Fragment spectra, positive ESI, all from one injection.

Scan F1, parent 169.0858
	57.9808[2]
	76.9451[2]
	81.0699[4] <C6H9+ loss of C3H4O3>
	90.9886[2]
	95.0852[3] <C7H11+ loss of C2H2O3>
	103.8466[2]
	107.0856[2] <C8H11+ loss of CH2O3>
	109.0285[5] <C6H5O2+ loss of C3H8O>
	109.0642[26] <C7H9O+ loss of C2H4O2>
	111.0439[7] <C6H7O2+ loss of C3H6O>
	116.1086[2]
	123.0798[20] <C8H11O+ loss of CH2O2>
	123.1166[2]
	125.0598[5] <C7H9O2+ loss of C2H4O>
	127.0748[11] <C7H11O2+ loss of C2H2O>
	131.8880[2]
	141.0545[14] <C7H9O3+ loss of C2H4>
	141.0703[2]
	141.0908[6] <C8H13O2+ loss of CO>
	151.0746[19] <C9H11O2+ loss of H2O>
	169.0859[100] <C9H13O3+ precursor>
What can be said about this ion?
C9H13O3+; most likely C9H12O3 as [M+H]+. No structure assigned. Elutes at 15.0 min.
Ranked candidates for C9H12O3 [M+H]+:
- 3-methyl-2-(3-oxobutyl)-2H-furan-5-one, CC(=O)CCC1OC(=O)C=C1C (11%)
- 3,5-dimethyl-5-(2-oxopropyl)furan-2-one, CC(=O)CC1(C)C=C(C)C(=O)O1 (4%)
- 8-oxaspiro[4.5]decane-7,9-dione, O=C1CC2(CCCC2)CC(=O)O1 (3%)
- something else (82%)

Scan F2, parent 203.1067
	64.9939[1]
	75.8813[1]
	81.0930[1]
	97.1362[1]
	115.0947[1]
	119.0855[2] <C9H11+ loss of C4H4O2>
	131.0854[1] <C10H11+ loss of C3H4O2>
	133.0997[1]
	138.9975[1]
	142.8551[1]
	142.8638[1]
	145.1009[1]
	147.0788[1]
	157.1001[3] <C12H13+ loss of CH2O2>
	159.1157[2] <C12H15+ loss of CO2>
	161.0598[1] <C10H9O2+ loss of C3H6>
	161.0954[31] <C11H13O+ loss of C2H2O>
	175.0738[4] <C11H11O2+ loss of C2H4>
	175.1110[10] <C12H15O+ loss of CO>
	185.0590[1]
	185.0955[3] <C13H13O+ loss of H2O>
	185.1320[2]
	203.1056[100] <C13H15O2+ precursor>
Identity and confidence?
Composition C13H15O2+; not identified further. Elutes at 15.1 min.

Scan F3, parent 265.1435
	85.0078[25]
	88.0126[29]
	91.1259[26]
	91.8719[24]
	125.0483[27]
	177.0902[49] <C11H13O2+ loss of C4H8O2>
	183.1488[27]
	187.1118[26] <C13H15O+ loss of C2H6O3>
	191.1055[49] <C12H15O2+ loss of C3H6O2>
	205.0850[31] <C12H13O3+ loss of C3H8O>
	205.1219[69] <C13H17O2+ loss of C2H4O2>
	209.1171[71] <C12H17O3+ loss of C3H4O>
	219.1003[37] <C13H15O3+ loss of C2H6O>
	219.1369[57] <C14H19O2+ loss of CH2O2>
	219.1731[30]
	233.0820[28]
	247.0958[30]
	247.1315[100] <C15H19O3+ loss of H2O>
	247.1685[31]
	259.0240[27]
What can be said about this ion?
Composition C15H21O4+; not identified further. Elutes at 15.1 min.

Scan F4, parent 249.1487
	53.0492[6]
	69.0700[5] <C5H9+>
	119.0852[6] <C9H11+>
	121.9129[6]
	133.1007[6] <C10H13+>
	161.0956[10] <C11H13O+ loss of C4H8O2>
	163.9936[7]
	175.0750[6] <C11H11O2+ loss of C4H10O>
	175.1114[12] <C12H15O+ loss of C3H6O2>
	189.0544[7]
	189.0905[16] <C12H13O2+ loss of C3H8O>
	189.1280[7]
	200.1197[6] <C14H16O+•>
	203.1062[20] <C13H15O2+ loss of C2H6O>
	203.1424[14] <C14H19O+ loss of CH2O2>
	218.7830[6]
	231.1009[17]
	231.1376[17] <C15H19O2+ loss of H2O>
	249.1461[100] <C15H21O3+ precursor>
Which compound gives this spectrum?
Composition C15H21O3+; not identified further. Elutes at 15.1 min.
Ranked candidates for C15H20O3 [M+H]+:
- C=C1C(=O)OC2CC(C)=CCCC3(C)OC3CC12 (5%)
- parthenolide, C=C1C(=O)OC2C1CCC(C)=CCCC1(C)OC21 (5%)
- something else (90%)

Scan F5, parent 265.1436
	53.0312[16]
	75.0713[17]
	119.9693[19]
	139.0527[19] <C11H7+>
	139.9236[18]
	172.9193[20]
	177.0912[35] <C11H13O2+ loss of C4H8O2>
	191.0705[26] <C11H11O3+ loss of C4H10O>
	191.1061[31] <C12H15O2+ loss of C3H6O2>
	205.0851[22] <C12H13O3+ loss of C3H8O>
	209.1166[21] <C12H17O3+ loss of C3H4O>
	211.1100[20] <C15H15O+ loss of 3 H2O>
	219.1017[40] <C13H15O3+ loss of C2H6O>
	219.1383[30]
	228.0183[20]
	240.0965[17]
	247.1319[31] <C15H19O3+ loss of H2O>
	249.9466[19]
	263.2133[17]
	265.1441[100] <C15H21O4+ precursor>
What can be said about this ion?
Composition C15H21O4+; not identified further. Elutes at 15.9 min.

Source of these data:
Source given for the study: environmental samples
MS platform: LTQ Orbitrap Elite
Material: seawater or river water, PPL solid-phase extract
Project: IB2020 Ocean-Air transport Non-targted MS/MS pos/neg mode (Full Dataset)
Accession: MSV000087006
